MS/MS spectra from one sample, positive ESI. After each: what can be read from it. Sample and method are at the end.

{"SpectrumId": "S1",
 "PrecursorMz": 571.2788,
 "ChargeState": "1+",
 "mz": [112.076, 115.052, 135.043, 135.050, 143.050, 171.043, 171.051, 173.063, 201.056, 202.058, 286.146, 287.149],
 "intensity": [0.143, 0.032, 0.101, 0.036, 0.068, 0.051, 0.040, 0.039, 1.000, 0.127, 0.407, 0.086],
 "assignment": ["C6H10NO+", "", "", "", "C10H7O+", "", "", "", "C12H9O3+", "", "C17H20NO3+", ""]}
Ion formula C34H39N2O6+; adduct and structure open. Class: Benzodioxoles. RT 9.9 min.
Chance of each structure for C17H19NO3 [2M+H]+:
  30% Piperine, O=C(C=CC=Cc1ccc2c(c1)OCO2)N1CCCCC1
  70% none of these

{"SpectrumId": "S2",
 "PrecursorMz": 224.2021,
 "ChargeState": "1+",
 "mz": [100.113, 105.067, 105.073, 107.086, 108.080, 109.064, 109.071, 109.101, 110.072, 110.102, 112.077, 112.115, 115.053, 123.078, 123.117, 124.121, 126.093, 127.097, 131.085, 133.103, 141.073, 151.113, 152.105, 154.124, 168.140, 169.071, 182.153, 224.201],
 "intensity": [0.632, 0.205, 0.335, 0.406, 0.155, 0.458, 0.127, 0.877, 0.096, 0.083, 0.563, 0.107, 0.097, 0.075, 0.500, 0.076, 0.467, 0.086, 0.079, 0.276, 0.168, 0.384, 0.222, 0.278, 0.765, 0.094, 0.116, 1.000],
 "assignment": ["C6H14N+", "", "", "C8H11+", "", "", "", "C8H13+", "", "", "C6H10NO+", "", "", "", "C9H15+", "", "C7H12NO+ loss of C7H14", "", "", "", "", "C10H15O+ loss of C4H11N", "", "C9H16NO+ loss of C5H10", "C10H18NO+ loss of C4H8", "", "", "C14H26NO+ (precursor)"]}
C14H26NO+; most likely C14H25NO as [M+H]+. No structure assigned. RT 10.0 min.

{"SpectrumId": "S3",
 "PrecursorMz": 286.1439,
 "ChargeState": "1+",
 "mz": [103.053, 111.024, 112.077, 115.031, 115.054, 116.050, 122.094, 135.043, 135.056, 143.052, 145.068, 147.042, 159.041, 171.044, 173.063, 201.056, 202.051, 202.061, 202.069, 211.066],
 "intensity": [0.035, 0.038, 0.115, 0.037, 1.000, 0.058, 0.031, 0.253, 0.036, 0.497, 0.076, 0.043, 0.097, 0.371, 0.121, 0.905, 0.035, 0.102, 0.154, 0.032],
 "assignment": ["C8H7+", "", "C6H10NO+", "", "C9H7+", "", "", "", "", "C10H7O+", "", "", "", "C11H7O2+", "", "C12H9O3+ loss of C5H11N", "", "", "", ""]}
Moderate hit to Piperine, O=C(C=CC=Cc1ccc2c(c1)OCO2)N1CCCCC1; C17H19NO3 as [M+H]+. The formula is firmer than the structure. Class: Alkaloids and derivatives. RT 10.0 min.

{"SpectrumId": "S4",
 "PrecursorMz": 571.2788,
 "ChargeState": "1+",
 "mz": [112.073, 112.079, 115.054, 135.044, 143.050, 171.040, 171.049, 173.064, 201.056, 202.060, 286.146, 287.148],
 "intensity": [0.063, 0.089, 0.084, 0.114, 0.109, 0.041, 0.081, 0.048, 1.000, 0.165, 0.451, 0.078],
 "assignment": ["", "", "C9H7+", "C8H7O2+", "C10H7O+", "C6H7N2O4+", "", "", "C12H9O3+", "", "C17H20NO3+", ""]}
Ion formula C34H39N2O6+; adduct and structure open. Class: Benzodioxoles. RT 9.9 min.
Chance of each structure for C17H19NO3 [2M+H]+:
  30% Piperine, O=C(C=CC=Cc1ccc2c(c1)OCO2)N1CCCCC1
  70% none of these

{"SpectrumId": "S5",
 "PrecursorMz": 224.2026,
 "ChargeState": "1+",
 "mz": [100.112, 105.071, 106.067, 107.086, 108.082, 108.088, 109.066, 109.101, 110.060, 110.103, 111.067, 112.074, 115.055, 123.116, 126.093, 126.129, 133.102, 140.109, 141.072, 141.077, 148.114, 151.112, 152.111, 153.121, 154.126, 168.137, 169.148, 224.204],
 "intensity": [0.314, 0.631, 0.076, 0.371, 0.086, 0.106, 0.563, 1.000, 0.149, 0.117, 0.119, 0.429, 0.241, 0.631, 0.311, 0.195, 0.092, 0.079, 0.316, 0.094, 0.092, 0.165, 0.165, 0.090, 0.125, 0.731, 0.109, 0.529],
 "assignment": ["C6H14N+", "C8H9+", "C7H8N+", "C8H11+", "C7H10N+", "", "C7H9O+", "C8H13+", "C6H8NO+", "", "", "", "", "", "C7H12NO+ loss of C7H14", "C8H16N+ loss of C6H10O", "", "C8H14NO+ loss of C6H12", "", "", "", "C10H15O+ loss of C4H11N", "", "", "", "", "", "C14H26NO+ (precursor)"]}
C14H26NO+; most likely C14H25NO as [M+H]+. No structure assigned. RT 10.1 min.

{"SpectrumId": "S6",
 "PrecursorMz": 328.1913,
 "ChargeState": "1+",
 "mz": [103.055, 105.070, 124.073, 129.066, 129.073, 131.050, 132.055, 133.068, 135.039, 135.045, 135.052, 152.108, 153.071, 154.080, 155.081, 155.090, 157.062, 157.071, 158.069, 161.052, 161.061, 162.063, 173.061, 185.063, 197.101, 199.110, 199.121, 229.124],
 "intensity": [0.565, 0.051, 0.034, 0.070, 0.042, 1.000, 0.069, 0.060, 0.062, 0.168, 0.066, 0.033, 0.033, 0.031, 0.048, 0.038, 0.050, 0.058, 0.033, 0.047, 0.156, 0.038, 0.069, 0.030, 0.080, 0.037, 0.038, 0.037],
 "assignment": ["C8H7+", "C8H9+", "", "", "", "C9H7O+", "", "", "", "C8H7O2+", "", "", "", "", "", "", "", "", "", "", "C10H9O2+", "", "C11H9O2+", "", "", "", "", ""]}
Ion formula C20H26NO3+; adduct and structure open. Class: Benzodioxoles. RT 9.9 min.

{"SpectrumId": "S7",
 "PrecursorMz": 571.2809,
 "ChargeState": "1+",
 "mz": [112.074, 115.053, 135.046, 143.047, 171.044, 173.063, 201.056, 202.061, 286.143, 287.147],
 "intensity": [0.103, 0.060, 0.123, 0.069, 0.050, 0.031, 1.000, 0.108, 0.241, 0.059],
 "assignment": ["", "", "C8H7O2+", "C5H7N2O3+", "C11H7O2+", "", "C12H9O3+", "", "", ""]}
Ion formula C34H39N2O6+; adduct and structure open. Class: Benzodioxoles. RT 9.9 min.
Chance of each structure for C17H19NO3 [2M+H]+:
  30% Piperine, O=C(C=CC=Cc1ccc2c(c1)OCO2)N1CCCCC1
  5% O=C(C=CC=Cc1ccc2c(c1)COO2)N1CCCCC1
  4% O=C(C=CC=Cc1cccc2c1OCO2)N1CCCCC1
  61% none of these

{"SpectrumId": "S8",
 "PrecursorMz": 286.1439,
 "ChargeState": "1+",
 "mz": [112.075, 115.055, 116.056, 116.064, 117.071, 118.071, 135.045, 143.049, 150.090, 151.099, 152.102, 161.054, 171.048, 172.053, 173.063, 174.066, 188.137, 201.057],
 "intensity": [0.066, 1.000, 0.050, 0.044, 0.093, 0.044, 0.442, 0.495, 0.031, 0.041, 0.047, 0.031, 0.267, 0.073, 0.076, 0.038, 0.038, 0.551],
 "assignment": ["C6H10NO+", "C9H7+", "", "", "C9H9+", "", "C8H7O2+", "C10H7O+", "", "", "", "", "", "", "", "", "", "C12H9O3+ loss of C5H11N"]}
C17H19NO3, seen as [M+H]+. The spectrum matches Piperine, C1CCCCN1C(=O)C=CC=Cc1ccc2c(c1)OCO2 (MSI level 2). (Alkaloids and derivatives). RT 10.0 min.

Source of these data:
Organism: Piper nigrum
MS platform: Xevo G2 Q-Tof
This injection: extract: methanol; method: positive ion mode, C18, Xevo G2 Q-TOF; material: plant fruit
Data set: LC-MS/MS data from 337 Medicinal Plants listed in Korean Pharmacopeia
